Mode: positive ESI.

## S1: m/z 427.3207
ion at 57.0707, 23 = C4H9+; ion at 69.0706, 100 = C5H9+; ion at 71.0863, 19 = C5H11+; ion at 81.0705, 53 = C6H9+; ion at 83.0861, 50 = C6H11+; ion at 85.1018, 19 = C6H13+; ion at 95.0860, 20 = C7H11+; ion at 101.0601, 25 = C5H9O2+; ion at 107.0860, 9 = C8H11+; ion at 109.1015, 24 = C8H13+; ion at 111.0444, 29 = C6H7O2+; ion at 123.1170, 9 = C9H15+; ion at 125.1328, 21 = C9H17+; ion at 129.0547, 76 = C6H9O3+; ion at 135.1169, 7 = C10H15+; ion at 145.1011, 7 = C11H13+; ion at 147.0652, 79; ion at 149.1327, 7 = C11H17+; ion at 173.0963, 8 = C12H13O+; ion at 175.1120, 8 = C12H15O+; ion at 191.1066, 26 = C12H15O2+; ion at 199.1483, 7 = C15H19+; ion at 249.1641, 7; ion at 251.1795, 8 = C19H23+; ion at 267.1742, 63 = C19H23O+; ion at 283.1693, 7 = C19H23O2+; ion at 285.1855, 39 = C19H25O2+; ion at 321.2215, 7; ion at 375.3044, 36; ion at 381.3146, 9; ion at 391.2998, 30 = C28H39O+ loss of 2 H2O; ion at 392.3041, 7; ion at 409.3098, 63 = C28H41O2+ loss of H2O; ion at 409.4048, 8; ion at 411.3260, 18; ion at 427.3203, 100 = C28H43O3+ (precursor)
-> The ion is C28H43O3+. (p = 0.99). RT 61.6 min.

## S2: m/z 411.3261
ion at 57.0708, 3 = C4H9+; ion at 69.0707, 27 = C5H9+; ion at 81.0706, 2 = C6H9+; ion at 83.0862, 10 = C6H11+; ion at 95.0861, 4 = C7H11+; ion at 97.1017, 2; ion at 107.0859, 2; ion at 109.1016, 5 = C8H13+; ion at 121.1016, 2; ion at 123.1172, 3 = C9H15+; ion at 125.1328, 7 = C9H17+; ion at 132.9051, 3; ion at 135.1170, 2; ion at 173.0963, 10 = C12H13O+; ion at 175.1120, 10 = C12H15O+; ion at 191.1068, 54 = C12H15O2+; ion at 192.1101, 2; ion at 213.1276, 4 = C15H17O+; ion at 215.1432, 5 = C15H19O+; ion at 227.1431, 2; ion at 229.1587, 2; ion at 231.1383, 3 = C15H19O2+; ion at 267.1745, 4 = C19H23O+; ion at 269.1903, 8 = C19H25O+; ion at 285.1852, 4 = C19H25O2+; ion at 287.2008, 5 = C19H27O2+; ion at 323.2373, 5 = C23H31O+ loss of C5H12O; ion at 324.1312, 3; ion at 336.1319, 2; ion at 341.2479, 2 = C23H33O2+ loss of C5H10; ion at 353.2841, 8 = C25H37O+ loss of C3H6O; ion at 392.1942, 4; ion at 392.3034, 2; ion at 393.3153, 35 = C28H41O+ loss of H2O; ion at 394.3185, 3; ion at 411.3260, 100 = C28H43O2+ (precursor)
-> C28H43O2+; most likely C28H42O2 as [M+H]+. No structure assigned. (p = 0.85). RT 61.5 min.
Ranked candidates: CC(C)C(C)C=CC(C)C1CCC2C3=C(CCC21C)C1(C)CCC(O)CC1=CC3=O as [M+H]+ (0.44); Ergosterol peroxide, CC(C)C(C)C=CC(C)C1CCC2C1(C)CCC1C23C=CC2(CC(O)CCC12C)OO3 as [M+H-H2O]+ (0.04); other (0.52)

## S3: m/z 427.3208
ion at 57.0707, 14 = C4H9+; ion at 69.0706, 100 = C5H9+; ion at 71.0862, 7 = C5H11+; ion at 81.0705, 46 = C6H9+; ion at 83.0861, 39 = C6H11+; ion at 85.1018, 7 = C6H13+; ion at 95.0860, 15 = C7H11+; ion at 101.0601, 13 = C5H9O2+; ion at 107.0859, 12 = C8H11+; ion at 109.1014, 14 = C8H13+; ion at 111.0443, 12 = C6H7O2+; ion at 121.1014, 12 = C9H13+; ion at 123.1169, 11 = C9H15+; ion at 125.1326, 20 = C9H17+; ion at 129.0547, 31 = C6H9O3+; ion at 135.1168, 9 = C10H15+; ion at 145.1012, 9 = C11H13+; ion at 147.0651, 43; ion at 147.1165, 12 = C11H15+; ion at 159.1169, 8 = C12H15+; ion at 173.0961, 8 = C12H13O+; ion at 175.1121, 7 = C12H15O+; ion at 185.1324, 7 = C14H17+; ion at 191.1067, 16 = C12H15O2+; ion at 249.1634, 9; ion at 267.1741, 59 = C19H23O+; ion at 283.1686, 7; ion at 285.1847, 30 = C19H25O2+; ion at 339.2317, 7 = C23H31O2+ loss of C5H12O; ion at 375.3044, 20; ion at 381.3149, 11 = C27H41O+ loss of CH2O2; ion at 391.2993, 21 = C28H39O+ loss of 2 H2O; ion at 392.3055, 7; ion at 409.3098, 63 = C28H41O2+ loss of H2O; ion at 411.3252, 11; ion at 427.3204, 91 = C28H43O3+ (precursor)
-> The ion is C28H43O3+. (p = 1.00). RT 61.3 min.

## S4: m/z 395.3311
ion at 57.0708, 14 = C4H9+; ion at 69.0707, 100 = C5H9+; ion at 71.0864, 5 = C5H11+; ion at 81.0706, 6 = C6H9+; ion at 83.0862, 41 = C6H11+; ion at 95.0861, 8 = C7H11+; ion at 97.0653, 7 = C6H9O+; ion at 97.1018, 5 = C7H13+; ion at 109.1017, 7 = C8H13+; ion at 111.1172, 4; ion at 121.1016, 4 = C9H13+; ion at 123.1171, 5 = C9H15+; ion at 125.1328, 26 = C9H17+; ion at 157.1015, 7 = C12H13+; ion at 159.1172, 5 = C12H15+; ion at 185.1328, 4 = C14H17+; ion at 197.1323, 7 = C15H17+; ion at 199.1482, 9 = C15H19+; ion at 211.1485, 11 = C16H19+; ion at 213.1640, 10 = C16H21+; ion at 229.1591, 4 = C16H21O+; ion at 237.1648, 5 = C18H21+; ion at 250.1682, 6; ion at 251.1796, 24 = C19H23+; ion at 252.1828, 6; ion at 253.1954, 14 = C19H25+; ion at 269.1899, 15 = C19H25O+; ion at 271.2066, 7 = C19H27O+; ion at 293.2265, 13 = C22H29+; ion at 307.2427, 9 = C23H31+ loss of C5H12O; ion at 311.2372, 16 = C22H31O+ loss of C6H12; ion at 325.2530, 4 = C23H33O+ loss of C5H10; ion at 337.2892, 15 = C25H37+ loss of C3H6O; ion at 376.3082, 21; ion at 377.3208, 33 = C28H41+ loss of H2O; ion at 395.3315, 52 = C28H43O+ (precursor)
-> The ion is C28H43O+. Class: Steroids and steroid derivatives. (p = 1.00). RT 61.5 min.

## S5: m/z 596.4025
ion at 72.0815, 84 = C4H10N+; ion at 86.0970, 43 = C5H12N+; ion at 161.0921, 20 = C6H13N2O3+; ion at 185.1286, 29 = C9H17N2O2+; ion at 185.1648, 10 = C10H21N2O+; ion at 213.1598, 18 = C11H21N2O2+; ion at 224.1642, 18 = C11H20N4O+•; ion at 229.1548, 6 = C11H21N2O3+; ion at 239.1754, 6 = C13H23N2O2+; ion at 242.1748, 18; ion at 274.1761, 10 = C12H24N3O4+; ion at 284.1969, 8 = C14H26N3O3+; ion at 295.2380, 14 = C17H31N2O2+; ion at 297.2787, 8; ion at 313.2117, 7; ion at 323.2328, 100; ion at 330.2390, 6 = C16H32N3O4+; ion at 341.2433, 71; ion at 355.2592, 6 = C19H35N2O4+; ion at 384.2491, 9 = C19H34N3O5+; ion at 384.2851, 11; ion at 394.2697, 8 = C21H36N3O4+; ion at 412.2802, 17 = C21H38N3O5+; ion at 426.2967, 11 = C22H40N3O5+; ion at 436.3171, 38 = C24H42N3O4+; ion at 438.2957, 10 = C23H40N3O5+; ion at 452.3126, 9 = C24H42N3O5+; ion at 454.3274, 51 = C24H44N3O5+; ion at 455.3238, 9 = C23H43N4O5+; ion at 483.3173, 9 = C24H43N4O6+; ion at 497.3334, 6 = C25H45N4O6+ loss of C5H9NO; ion at 497.3700, 9 = C26H49N4O5+ loss of C4H5NO2; ion at 507.3545, 6 = C27H47N4O5+ loss of C3H7NO2; ion at 525.3647, 21 = C27H49N4O6+ loss of C3H5NO; ion at 551.3809, 9 = C29H51N4O6+ loss of CH3NO; ion at 568.4060, 9
-> C30H54N5O7+; most likely C30H53N5O7 as [M+H]+. No structure assigned. Class: Peptidomimetics. (p = 1.00). RT 61.5 min.

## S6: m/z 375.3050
ion at 57.0707, 1; ion at 69.0706, 9 = C5H9+; ion at 83.0861, 4 = C6H11+; ion at 109.1014, 1 = C8H13+; ion at 125.1327, 1; ion at 157.1013, 3 = C12H13+; ion at 195.1167, 1 = C15H15+; ion at 197.1326, 1; ion at 209.1327, 3 = C16H17+; ion at 211.1480, 1 = C16H19+; ion at 223.1481, 3 = C17H19+; ion at 225.1633, 1; ion at 235.1478, 1; ion at 249.1637, 17 = C19H21+; ion at 250.1716, 6 = C19H22+•; ion at 251.1794, 13 = C19H23+; ion at 263.1799, 1 = C20H23+; ion at 277.1951, 1 = C21H25+ loss of C7H14; ion at 291.2101, 1; ion at 305.2264, 1 = C23H29+ loss of C5H10; ion at 375.3044, 100 = C28H39+ (precursor)
-> The ion is C28H39+. (p = 1.00). RT 61.5 min.

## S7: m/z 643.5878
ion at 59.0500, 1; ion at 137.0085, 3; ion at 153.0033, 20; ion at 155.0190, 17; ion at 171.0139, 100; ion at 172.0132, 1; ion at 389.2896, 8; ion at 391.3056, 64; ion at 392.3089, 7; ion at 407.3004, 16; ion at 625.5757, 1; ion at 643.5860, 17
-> No confident match or formula. RT 61.3 min.

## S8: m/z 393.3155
ion at 57.0708, 7 = C4H9+; ion at 69.0706, 39 = C5H9+; ion at 71.0863, 4 = C5H11+; ion at 81.0705, 4 = C6H9+; ion at 83.0862, 14 = C6H11+; ion at 95.0861, 5 = C7H11+; ion at 109.1016, 5 = C8H13+; ion at 123.1171, 4 = C9H15+; ion at 125.1328, 6 = C9H17+; ion at 149.0234, 11; ion at 150.0268, 7; ion at 157.1015, 5 = C12H13+; ion at 173.0963, 19 = C12H13O+; ion at 175.1119, 6 = C12H15O+; ion at 197.1328, 3; ion at 209.1326, 4 = C16H17+; ion at 211.1478, 4 = C16H19+; ion at 213.1272, 3; ion at 223.1481, 5 = C17H19+; ion at 227.1436, 3 = C16H19O+; ion at 239.1437, 2; ion at 249.1637, 22 = C19H21+; ion at 250.1716, 6; ion at 251.1795, 19 = C19H23+; ion at 267.1743, 12 = C19H23O+; ion at 268.1823, 21 = C19H24O+•; ion at 269.1901, 6 = C19H25O+; ion at 277.1955, 2; ion at 291.2107, 6 = C22H27+; ion at 305.2262, 5 = C23H29+ loss of C5H12O; ion at 309.2212, 3; ion at 323.2365, 3; ion at 336.1312, 6; ion at 375.3046, 73 = C28H39+ loss of H2O; ion at 376.3088, 5; ion at 393.3157, 100 = C28H41O+ (precursor)
-> The ion is C28H41O+. (p = 0.97). RT 61.5 min.

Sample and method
Sample origin: Aspergillus nidulans
MS platform: Q Exactive
Preparation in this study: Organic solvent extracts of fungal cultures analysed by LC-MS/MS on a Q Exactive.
Strain: FGSC A4
Genotype: wild type
Extract: organic solvent extract
Study: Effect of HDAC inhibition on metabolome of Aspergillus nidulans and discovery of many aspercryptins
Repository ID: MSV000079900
